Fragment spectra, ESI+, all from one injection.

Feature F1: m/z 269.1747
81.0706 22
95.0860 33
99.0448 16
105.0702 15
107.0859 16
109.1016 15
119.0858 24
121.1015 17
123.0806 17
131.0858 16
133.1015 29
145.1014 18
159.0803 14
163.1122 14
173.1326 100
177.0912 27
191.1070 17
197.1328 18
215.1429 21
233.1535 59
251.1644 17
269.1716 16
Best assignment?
Ion formula C15H25O4+; adduct and structure open. Confidence 1.00. Observed at 6.6 min.
Peaks: m/z 81.0706 C6H9+; m/z 95.0860 C7H11+; m/z 99.0448 C5H7O2+; m/z 105.0702 C8H9+; m/z 107.0859 C8H11+; m/z 109.1016 C8H13+; m/z 119.0858 C9H11+; m/z 121.1015 C9H13+; m/z 123.0806 C8H11O+; m/z 131.0858 C10H11+; m/z 133.1015 C10H13+; m/z 145.1014 C11H13+; m/z 163.1122 C11H15O+; m/z 173.1326 C13H17+ (loss of C2H8O4); m/z 191.1070 C12H15O2+ (loss of C3H10O2); m/z 197.1328 C15H17+ (loss of H8O4); m/z 215.1429 C15H19O+ (loss of 3 H2O); m/z 233.1535 C15H21O2+ (loss of 2 H2O); m/z 251.1644 C15H23O3+ (loss of H2O)

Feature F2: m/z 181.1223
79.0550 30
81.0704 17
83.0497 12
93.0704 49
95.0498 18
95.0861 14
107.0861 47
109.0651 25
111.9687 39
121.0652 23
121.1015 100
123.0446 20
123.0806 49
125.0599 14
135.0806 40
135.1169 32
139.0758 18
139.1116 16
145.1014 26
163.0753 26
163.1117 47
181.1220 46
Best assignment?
Ion formula C11H17O2+; adduct and structure open. Confidence 1.00. Observed at 6.2 min.
Peaks: m/z 79.0550 C6H7+; m/z 81.0704 C6H9+; m/z 83.0497 C5H7O+ (loss of C6H10O); m/z 93.0704 C7H9+ (loss of C4H8O2); m/z 95.0498 C6H7O+ (loss of C5H10O); m/z 95.0861 C7H11+ (loss of C4H6O2); m/z 107.0861 C8H11+ (loss of C3H6O2); m/z 109.0651 C7H9O+ (loss of C4H8O); m/z 121.0652 C8H9O+ (loss of C3H8O); m/z 121.1015 C9H13+ (loss of C2H4O2); m/z 123.0446 C7H7O2+ (loss of C4H10); m/z 123.0806 C8H11O+ (loss of C3H6O); m/z 125.0599 C7H9O2+ (loss of C4H8); m/z 135.0806 C9H11O+ (loss of C2H6O); m/z 135.1169 C10H15+ (loss of CH2O2); m/z 139.0758 C8H11O2+ (loss of C3H6); m/z 139.1116 C9H15O+ (loss of C2H2O); m/z 145.1014 C11H13+ (loss of 2 H2O); m/z 163.1117 C11H15O+ (loss of H2O); m/z 181.1220 C11H17O2+ (precursor)

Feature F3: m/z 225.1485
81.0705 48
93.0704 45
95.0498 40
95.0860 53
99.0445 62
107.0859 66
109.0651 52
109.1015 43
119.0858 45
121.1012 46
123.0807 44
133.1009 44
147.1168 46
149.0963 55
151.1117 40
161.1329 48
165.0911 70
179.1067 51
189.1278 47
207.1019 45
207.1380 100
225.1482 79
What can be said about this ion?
Ion C13H21O3+, likely [M+H]+ of C13H20O3; structure open. Confidence 0.86. Observed at 6.5 min.
Peaks: m/z 81.0705 C6H9+; m/z 93.0704 C7H9+; m/z 95.0498 C6H7O+; m/z 95.0860 C7H11+; m/z 99.0445 C5H7O2+; m/z 107.0859 C8H11+; m/z 109.0651 C7H9O+; m/z 109.1015 C8H13+; m/z 119.0858 C9H11+; m/z 121.1012 C9H13+; m/z 123.0807 C8H11O+; m/z 133.1009 C10H13+ (loss of C3H8O3); m/z 147.1168 C11H15+ (loss of C2H6O3); m/z 149.0963 C10H13O+ (loss of C3H8O2); m/z 151.1117 C10H15O+ (loss of C3H6O2); m/z 161.1329 C12H17+ (loss of CH2O2 + H2O); m/z 165.0911 C10H13O2+ (loss of C3H8O); m/z 179.1067 C11H15O2+ (loss of C2H6O); m/z 189.1278 C13H17O+ (loss of 2 H2O); m/z 207.1380 C13H19O2+ (loss of H2O); m/z 225.1482 C13H21O3+ (precursor)

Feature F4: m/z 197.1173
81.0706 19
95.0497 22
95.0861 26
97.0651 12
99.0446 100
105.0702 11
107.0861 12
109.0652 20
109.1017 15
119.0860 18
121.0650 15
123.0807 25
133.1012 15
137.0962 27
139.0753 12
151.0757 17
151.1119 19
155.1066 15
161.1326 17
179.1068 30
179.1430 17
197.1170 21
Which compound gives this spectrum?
Ion formula C11H17O3+; adduct and structure open. Confidence 1.00. Observed at 6.2 min.
Peaks: m/z 81.0706 C6H9+; m/z 95.0497 C6H7O+; m/z 95.0861 C7H11+; m/z 97.0651 C6H9O+; m/z 99.0446 C5H7O2+ (loss of C6H10O); m/z 105.0702 C8H9+ (loss of C3H8O3); m/z 107.0861 C8H11+ (loss of C3H6O3); m/z 109.0652 C7H9O+ (loss of C4H8O2); m/z 109.1017 C8H13+ (loss of C3H4O3); m/z 119.0860 C9H11+ (loss of C2H6O3); m/z 121.0650 C8H9O+ (loss of C3H8O2); m/z 123.0807 C8H11O+ (loss of C3H6O2); m/z 133.1012 C10H13+ (loss of CH2O2 + H2O); m/z 137.0962 C9H13O+ (loss of C2H4O2); m/z 139.0753 C8H11O2+ (loss of C3H6O); m/z 151.0757 C9H11O2+ (loss of C2H6O); m/z 151.1119 C10H15O+ (loss of CH2O2); m/z 155.1066 C9H15O2+ (loss of C2H2O); m/z 179.1068 C11H15O2+ (loss of H2O); m/z 197.1170 C11H17O3+ (precursor)

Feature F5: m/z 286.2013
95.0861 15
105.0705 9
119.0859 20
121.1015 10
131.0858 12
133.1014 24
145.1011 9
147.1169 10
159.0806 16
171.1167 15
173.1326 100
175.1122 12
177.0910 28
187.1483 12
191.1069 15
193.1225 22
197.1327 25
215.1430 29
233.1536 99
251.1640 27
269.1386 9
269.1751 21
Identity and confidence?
Ion formula C15H28NO4+; adduct and structure open. Confidence 1.00. Observed at 6.6 min.
Peaks: m/z 95.0861 C7H11+; m/z 105.0705 C8H9+; m/z 119.0859 C9H11+; m/z 121.1015 C9H13+; m/z 131.0858 C10H11+; m/z 133.1014 C10H13+; m/z 145.1011 C11H13+; m/z 147.1169 C11H15+; m/z 171.1167 C13H15+; m/z 173.1326 C13H17+; m/z 175.1122 C12H15O+; m/z 187.1483 C14H19+ (loss of CH9NO4); m/z 191.1069 C12H15O2+ (loss of C3H13NO2); m/z 193.1225 C12H17O2+ (loss of C3H11NO2); m/z 197.1327 C15H17+ (loss of H11NO4); m/z 215.1430 C15H19O+ (loss of H9NO3); m/z 233.1536 C15H21O2+ (loss of 2 H2O + NH3); m/z 251.1640 C15H23O3+ (loss of H2O + NH3); m/z 269.1751 C15H25O4+ (loss of NH3)

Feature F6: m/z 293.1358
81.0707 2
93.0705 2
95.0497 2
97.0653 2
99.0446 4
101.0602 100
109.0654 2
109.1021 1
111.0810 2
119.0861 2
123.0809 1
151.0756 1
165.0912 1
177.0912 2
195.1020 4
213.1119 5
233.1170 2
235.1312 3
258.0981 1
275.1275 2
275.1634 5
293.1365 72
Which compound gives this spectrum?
Ion formula C14H22NaO5+; adduct and structure open. This ion alone may not settle the call. Confidence 0.97. Observed at 6.2 min.
Peaks: m/z 101.0602 C5H9O2+; m/z 213.1119 C11H17O4+ (loss of C3H5NaO); m/z 293.1365 C14H22NaO5+ (precursor)

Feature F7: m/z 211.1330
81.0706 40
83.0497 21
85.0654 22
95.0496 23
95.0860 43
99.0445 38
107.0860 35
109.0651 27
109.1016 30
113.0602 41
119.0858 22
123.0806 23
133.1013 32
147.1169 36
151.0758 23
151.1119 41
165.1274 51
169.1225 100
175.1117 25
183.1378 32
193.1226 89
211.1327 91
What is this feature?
Ion C12H19O3+, likely [M+H]+ of C12H18O3; structure open. Confidence 0.77. Observed at 6.6 min.
Peaks: m/z 81.0706 C6H9+; m/z 83.0497 C5H7O+; m/z 85.0654 C5H9O+; m/z 95.0496 C6H7O+; m/z 95.0860 C7H11+; m/z 99.0445 C5H7O2+; m/z 107.0860 C8H11+; m/z 109.0651 C7H9O+; m/z 109.1016 C8H13+; m/z 113.0602 C6H9O2+ (loss of C6H10O); m/z 119.0858 C9H11+ (loss of C3H8O3); m/z 123.0806 C8H11O+ (loss of C4H8O2); m/z 133.1013 C10H13+ (loss of C2H6O3); m/z 147.1169 C11H15+ (loss of CH2O2 + H2O); m/z 151.0758 C9H11O2+ (loss of C3H8O); m/z 151.1119 C10H15O+ (loss of C2H4O2); m/z 165.1274 C11H17O+ (loss of CH2O2); m/z 169.1225 C10H17O2+ (loss of C2H2O); m/z 175.1117 C12H15O+ (loss of 2 H2O); m/z 183.1378 C11H19O2+ (loss of CO); m/z 193.1226 C12H17O2+ (loss of H2O); m/z 211.1327 C12H19O3+ (precursor)

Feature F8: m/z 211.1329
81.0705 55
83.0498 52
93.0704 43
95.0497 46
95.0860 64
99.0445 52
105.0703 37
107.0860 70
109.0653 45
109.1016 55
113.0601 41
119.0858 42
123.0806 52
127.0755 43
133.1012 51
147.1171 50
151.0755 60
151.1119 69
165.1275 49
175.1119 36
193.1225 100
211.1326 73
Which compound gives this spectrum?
Ion C12H19O3+, likely [M+H]+ of C12H18O3; structure open. Confidence 0.82. Observed at 6.2 min.
Peaks: m/z 81.0705 C6H9+; m/z 83.0498 C5H7O+; m/z 93.0704 C7H9+; m/z 95.0497 C6H7O+; m/z 95.0860 C7H11+; m/z 99.0445 C5H7O2+; m/z 105.0703 C8H9+; m/z 107.0860 C8H11+; m/z 109.0653 C7H9O+; m/z 109.1016 C8H13+; m/z 113.0601 C6H9O2+ (loss of C6H10O); m/z 119.0858 C9H11+ (loss of C3H8O3); m/z 123.0806 C8H11O+ (loss of C4H8O2); m/z 127.0755 C7H11O2+ (loss of C5H8O); m/z 133.1012 C10H13+ (loss of C2H6O3); m/z 147.1171 C11H15+ (loss of CH2O2 + H2O); m/z 151.0755 C9H11O2+ (loss of C3H8O); m/z 151.1119 C10H15O+ (loss of C2H4O2); m/z 165.1275 C11H17O+ (loss of CH2O2); m/z 175.1119 C12H15O+ (loss of 2 H2O); m/z 193.1225 C12H17O2+ (loss of H2O); m/z 211.1326 C12H19O3+ (precursor)

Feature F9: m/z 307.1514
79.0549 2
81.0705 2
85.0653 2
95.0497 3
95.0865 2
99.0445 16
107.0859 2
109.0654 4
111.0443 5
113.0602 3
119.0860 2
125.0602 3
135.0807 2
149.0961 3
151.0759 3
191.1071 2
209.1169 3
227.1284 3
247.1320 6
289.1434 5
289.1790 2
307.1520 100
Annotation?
Ion C15H24NaO5+, likely [M+Na]+ of C15H24O5; structure open. Confidence 0.93. Observed at 6.4 min.
Peaks: m/z 79.0549 C6H7+; m/z 81.0705 C6H9+; m/z 85.0653 C5H9O+; m/z 95.0497 C6H7O+; m/z 95.0865 C7H11+; m/z 99.0445 C5H7O2+; m/z 107.0859 C8H11+; m/z 109.0654 C7H9O+; m/z 111.0443 C6H7O2+; m/z 113.0602 C6H9O2+; m/z 119.0860 C9H11+; m/z 125.0602 C7H9O2+; m/z 135.0807 C9H11O+; m/z 149.0961 C10H13O+; m/z 151.0759 C9H11O2+; m/z 191.1071 C12H15O2+; m/z 209.1169 C12H17O3+ (loss of C3H7NaO2); m/z 227.1284 C12H19O4+ (loss of C3H5NaO); m/z 247.1320 C13H20NaO3+ (loss of C2H4O2); m/z 307.1520 C15H24NaO5+ (precursor)
Ranked candidates for C15H24O5 [M+Na]+: CC1CCC2C(C)C(O)OC3OCC4(C)CC1C32OO4, p=19%; CCC1C(O)OC2OC3CCC4C(C)CCC1C24OO3, p=9%; CC1COC2OC3(C)CC(O)C4C(C)CCC1C24OO3, p=9%; Dihydroartemisinin, CC1CCC2C(C)C(O)OC3OC4(C)CCC1C32OO4, p=6%; other, p=57%

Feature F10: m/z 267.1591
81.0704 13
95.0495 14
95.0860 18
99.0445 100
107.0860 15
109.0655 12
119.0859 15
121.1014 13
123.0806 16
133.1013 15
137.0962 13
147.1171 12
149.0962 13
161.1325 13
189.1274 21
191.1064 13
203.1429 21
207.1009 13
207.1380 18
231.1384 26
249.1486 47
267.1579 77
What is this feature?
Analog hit: artemisinin | CC1CCC2C(C)C(=O)OC3OC4(C)CCC1C32OO4 | [M+H-H2O]+ | delta +2.0157 | +H2. Ion formula C15H23O4+. Treat the relationship as a lead only. Observed at 6.3 min.
Peaks: m/z 81.0704 C6H9+; m/z 95.0495 C6H7O+; m/z 95.0860 C7H11+; m/z 99.0445 C5H7O2+; m/z 107.0860 C8H11+; m/z 109.0655 C7H9O+; m/z 119.0859 C9H11+; m/z 121.1014 C9H13+; m/z 123.0806 C8H11O+; m/z 133.1013 C10H13+; m/z 137.0962 C9H13O+; m/z 147.1171 C11H15+; m/z 149.0962 C10H13O+; m/z 161.1325 C12H17+; m/z 189.1274 C13H17O+ (loss of C2H6O3); m/z 191.1064 C12H15O2+ (loss of C3H8O2); m/z 203.1429 C14H19O+ (loss of CH2O2 + H2O); m/z 207.1380 C13H19O2+ (loss of C2H4O2); m/z 231.1384 C15H19O2+ (loss of 2 H2O); m/z 249.1486 C15H21O3+ (loss of H2O); m/z 267.1579 C15H23O4+ (precursor)

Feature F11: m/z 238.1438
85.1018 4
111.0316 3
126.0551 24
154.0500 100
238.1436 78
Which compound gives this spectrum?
Ion C13H20NO3+, likely [M+H]+ of C13H19NO3; structure open. Confidence 0.99. Observed at 6.4 min.
Peaks: m/z 85.1018 C6H13+; m/z 126.0551 C6H8NO2+; m/z 154.0500 C7H8NO3+ (loss of C6H12); m/z 238.1436 C13H20NO3+ (precursor)

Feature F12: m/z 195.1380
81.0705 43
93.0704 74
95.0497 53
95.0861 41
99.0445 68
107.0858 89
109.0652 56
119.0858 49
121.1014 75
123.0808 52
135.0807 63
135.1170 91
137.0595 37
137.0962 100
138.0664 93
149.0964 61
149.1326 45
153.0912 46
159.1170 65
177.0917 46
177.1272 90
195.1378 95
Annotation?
Ion formula C12H19O2+; adduct and structure open. Confidence 1.00. Observed at 6.6 min.
Peaks: m/z 81.0705 C6H9+; m/z 93.0704 C7H9+; m/z 95.0497 C6H7O+; m/z 95.0861 C7H11+; m/z 99.0445 C5H7O2+ (loss of C7H12); m/z 107.0858 C8H11+ (loss of C4H8O2); m/z 109.0652 C7H9O+ (loss of C5H10O); m/z 119.0858 C9H11+ (loss of C3H8O2); m/z 121.1014 C9H13+ (loss of C3H6O2); m/z 123.0808 C8H11O+ (loss of C4H8O); m/z 135.0807 C9H11O+ (loss of C3H8O); m/z 135.1170 C10H15+ (loss of C2H4O2); m/z 137.0595 C8H9O2+ (loss of C4H10); m/z 137.0962 C9H13O+ (loss of C3H6O); m/z 149.0964 C10H13O+ (loss of C2H6O); m/z 149.1326 C11H17+ (loss of CH2O2); m/z 153.0912 C9H13O2+ (loss of C3H6); m/z 159.1170 C12H15+ (loss of 2 H2O); m/z 177.1272 C12H17O+ (loss of H2O); m/z 195.1378 C12H19O2+ (precursor)

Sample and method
Study organism: Lingulodinium
Acquired on: Q Exactive
Setting: coastal pier, red tide bloom
Method: positive mode
Material: sea spray aerosol (PPL extracted)
Title: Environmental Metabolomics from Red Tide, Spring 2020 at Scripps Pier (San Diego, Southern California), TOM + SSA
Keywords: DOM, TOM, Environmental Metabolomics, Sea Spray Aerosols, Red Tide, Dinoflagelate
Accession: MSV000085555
